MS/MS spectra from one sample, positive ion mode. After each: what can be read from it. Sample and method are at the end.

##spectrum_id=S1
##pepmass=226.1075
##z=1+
(226.1078,100) "C11H16NO4+ (precursor)"
(96.0809,22) "C6H10N+ (C5H6O4 lost)"
(95.0731,10)
(94.0653,10) "C6H8N+ (C5H8O4 lost)"
(85.0286,7) "C4H5O2+ (C7H11NO2 lost)"
(180.1021,6) "C10H14NO2+ (CH2O2 lost)"
(130.0501,6) "C5H8NO3+ (C6H8O lost)"
(79.0545,4) "C6H7+ (C5H9NO4 lost)"
(162.0914,4) "C10H12NO+ (CH2O2 + H2O lost)"
(134.0965,4) "C9H12N+ (C2H4O4 lost)"
(208.0970,3) "C11H14NO3+ (H2O lost)"
(84.0446,3) "C4H6NO+ (C7H10O3 lost)"
(80.0497,3) "C5H6N+ (C6H10O4 lost)"
(102.0552,2) "C4H8NO2+ (C7H8O2 lost)"
(131.0339,1) "C5H7O4+ (C6H9N lost)"
-> The ion is C11H16NO4+. Class: Carboxylic acids and derivatives. Confidence 1.00. tR 0.7 min.

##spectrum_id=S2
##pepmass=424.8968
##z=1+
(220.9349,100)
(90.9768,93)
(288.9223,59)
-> Unassigned. tR 0.6 min.

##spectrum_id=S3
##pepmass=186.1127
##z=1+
(186.1127,100) "C9H16NO3+ (precursor)"
(108.0809,72) "C7H10N+ (C2H6O3 lost)"
(168.1021,26) "C9H14NO2+ (H2O lost)"
(126.0915,8) "C7H12NO+ (C2H4O2 lost)"
(126.0551,4) "C6H8NO2+ (C3H8O lost)"
(85.0650,4) "C5H9O+ (C4H7NO2 lost)"
(127.0755,4) "C7H11O2+ (C2H5NO lost)"
(106.0081,4)
(150.0913,4) "C9H12NO+ (2 H2O lost)"
-> The ion is C9H16NO3+. Confidence 1.00. tR 0.7 min.

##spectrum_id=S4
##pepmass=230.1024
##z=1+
(230.1026,100) "C10H16NO5+ (precursor)"
(83.0494,33) "C5H7O+ (C5H9NO4 lost)"
(194.0814,32) "C10H12NO3+ (2 H2O lost)"
(212.0920,30) "C10H14NO4+ (H2O lost)"
(84.0446,29) "C4H6NO+ (C6H10O4 lost)"
(130.0500,27) "C5H8NO3+ (C5H8O2 lost)"
(100.0758,26) "C5H10NO+ (C5H6O4 lost)"
(166.0865,26) "C9H12NO2+ (CH2O2 + H2O lost)"
(184.0971,17) "C9H14NO3+ (CH2O2 lost)"
(85.0286,17) "C4H5O2+ (C6H11NO3 lost)"
(148.0758,16) "C9H10NO+ (CH6O4 lost)"
(138.0915,12) "C8H12NO+ (C2H4O4 lost)"
(82.0654,11) "C5H8N+ (C5H8O5 lost)"
(202.1077,9) "C9H16NO4+ (CO lost)"
(102.0551,9) "C4H8NO2+ (C6H8O3 lost)"
(99.0680,7)
(120.0810,7) "C8H10N+ (C2H6O5 lost)"
(142.0501,5) "C6H8NO3+ (C4H8O2 lost)"
(114.0552,4) "C5H8NO2+ (C5H8O3 lost)"
(148.0608,4) "C5H10NO4+ (C5H6O lost)"
(131.0342,4) "C5H7O4+ (C5H9NO lost)"
(126.0551,2) "C6H8NO2+ (C4H8O3 lost)"
(98.0599,2) "C5H8NO+ (C5H8O4 lost)"
(87.0441,2) "C4H7O2+ (C6H9NO3 lost)"
(212.1273,2)
(101.0598,1) "C5H9O2+ (C5H7NO3 lost)"
-> The ion is C10H16NO5+. Class: Carboxylic acids and derivatives. Confidence 1.00. tR 0.7 min.

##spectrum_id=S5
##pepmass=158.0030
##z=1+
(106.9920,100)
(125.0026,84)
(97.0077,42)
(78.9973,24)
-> No confident match or formula. tR 0.5 min.

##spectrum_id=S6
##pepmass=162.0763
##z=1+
(84.0446,100) "C4H6NO+ (C2H6O3 lost)"
(116.0708,53) "C5H10NO2+ (CH2O2 lost)"
(144.0657,27) "C6H10NO3+ (H2O lost)"
(98.0602,20) "C5H8NO+ (CH2O2 + H2O lost)"
(130.0501,19) "C5H8NO3+ (CH4O lost)"
(102.0551,14) "C4H8NO2+ (C2H4O2 lost)"
(162.0764,12) "C6H12NO4+ (precursor)"
(145.0497,6) "C6H9O4+ (NH3 lost)"
(90.0551,5) "C3H8NO2+ (C3H4O2 lost)"
(144.1021,4)
-> C6H12NO4+; most likely C6H11NO4 as [M+H]+. No structure assigned. Confidence 0.94. tR 0.7 min.
Candidates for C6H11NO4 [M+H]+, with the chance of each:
  0.39 Glutamic acid gamma methyl ester, COC(=O)CCC(N)C(=O)O
  0.05 methyl glutamate, COC(=O)C(N)CCC(=O)O
  0.56 not listed

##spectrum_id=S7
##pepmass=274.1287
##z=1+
(230.1026,100) "C10H16NO5+ (C2H4O lost)"
(274.1288,68) "C12H20NO6+ (precursor)"
(256.1183,56) "C12H18NO5+ (H2O lost)"
(83.0494,24) "C5H7O+ (C7H13NO5 lost)"
(174.0763,12) "C7H12NO4+ (C5H8O2 lost)"
(160.0607,12) "C6H10NO4+ (C6H10O2 lost)"
(228.1233,9) "C11H18NO4+ (CH2O2 lost)"
(84.0446,8) "C4H6NO+ (C8H14O5 lost)"
(216.1234,7) "C10H18NO4+ (C2H2O2 lost)"
(142.0501,7) "C6H8NO3+ (C6H12O3 lost)"
(114.0551,7) "C5H8NO2+ (C7H12O4 lost)"
(130.0500,6) "C5H8NO3+ (C7H12O3 lost)"
(81.0702,5) "C6H9+ (C6H11NO6 lost)"
(100.0758,5) "C5H10NO+ (C7H10O5 lost)"
(109.0650,4) "C7H9O+ (C5H11NO5 lost)"
(156.0656,4) "C7H10NO3+ (C5H10O3 lost)"
-> C12H20NO6+; most likely C12H19NO6 as [M+H]+. No structure assigned. Confidence 0.83. tR 0.7 min.

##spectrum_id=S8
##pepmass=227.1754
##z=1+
(100.1122,100) "C6H14N+ (C6H9NO2 lost)"
(227.1758,45) "C12H23N2O2+ (precursor)"
(209.1653,34) "C12H21N2O+ (H2O lost)"
(83.0856,6) "C6H11+ (C6H12N2O2 lost)"
-> The ion is C12H23N2O2+. Confidence 1.00. tR 0.3 min.

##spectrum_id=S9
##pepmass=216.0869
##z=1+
(170.0814,100) "C8H12NO3+ (CH2O2 lost)"
(124.0758,64) "C7H10NO+ (C2H4O4 lost)"
(216.0874,61) "C9H14NO5+ (precursor)"
(152.0708,57) "C8H10NO2+ (CH2O2 + H2O lost)"
(198.0762,33) "C9H12NO4+ (H2O lost)"
(198.1127,32)
(158.0814,17) "C7H12NO3+ (C2H2O2 lost)"
(198.1489,14)
(192.9780,12)
(80.0497,12) "C5H6N+ (C4H8O5 lost)"
(184.0973,10)
(140.0707,9) "C7H10NO2+ (C2H4O3 lost)"
(82.0653,9) "C5H8N+ (C4H6O5 lost)"
(180.1019,8)
(172.0971,8) "C8H14NO3+ (CO2 lost)"
(126.0554,8) "C6H8NO2+ (C3H6O3 lost)"
(166.0863,7)
(128.1069,7) "C7H14NO+ (C2O4 lost)"
(181.0860,5)
(98.0603,5) "C5H8NO+ (C4H6O4 lost)"
(112.0759,5) "C6H10NO+ (C3H4O4 lost)"
(97.0650,5) "C6H9O+ (C3H5NO4 lost)"
(84.0811,4) "C5H10N+ (C4H4O5 lost)"
-> C9H14NO5+; most likely C9H13NO5 as [M+H]+. No structure assigned. Confidence 0.88. tR 0.7 min.

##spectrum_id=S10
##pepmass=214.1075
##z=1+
(214.1076,100) "C10H16NO4+ (precursor)"
(84.0810,31) "C5H10N+ (C5H6O4 lost)"
(83.0732,11)
(85.0286,10) "C4H5O2+ (C6H11NO2 lost)"
(168.1019,7) "C9H14NO2+ (CH2O2 lost)"
(196.0970,5) "C10H14NO3+ (H2O lost)"
(186.1127,4) "C9H16NO3+ (CO lost)"
(85.0651,4) "C5H9O+ (C5H7NO3 lost)"
(131.0341,2) "C5H7O4+ (C5H9N lost)"
(82.0653,2) "C5H8N+ (C5H8O4 lost)"
(128.9510,2)
(150.0918,2) "C9H12NO+ (CH2O2 + H2O lost)"
-> The ion is C10H16NO4+. Class: Carboxylic acids and derivatives. Confidence 1.00. tR 0.7 min.

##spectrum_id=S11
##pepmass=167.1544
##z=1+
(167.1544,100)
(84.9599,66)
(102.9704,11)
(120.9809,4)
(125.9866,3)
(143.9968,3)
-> Unknown. tR 0.5 min.

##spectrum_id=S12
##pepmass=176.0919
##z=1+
(112.0758,100) "C6H10NO+ (CH2O2 + H2O lost)"
(130.0864,87) "C6H12NO2+ (CH2O2 lost)"
(176.0919,50) "C7H14NO4+ (precursor)"
(158.0814,36) "C7H12NO3+ (H2O lost)"
(84.0446,12) "C4H6NO+ (C3H8O3 lost)"
(85.0286,5) "C4H5O2+ (C3H9NO2 lost)"
-> [M+H]+ of C7H13NO4; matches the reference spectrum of CCNC(CCC(=O)O)C(=O)O. tR 0.7 min.

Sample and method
Instrument: Q Exactive
Run details: run type: standard; method: Q Exactive; material: 7'-COOH-L-NGG
Project: 220420 PcuspJA EnvMetabOrbi
MassIVE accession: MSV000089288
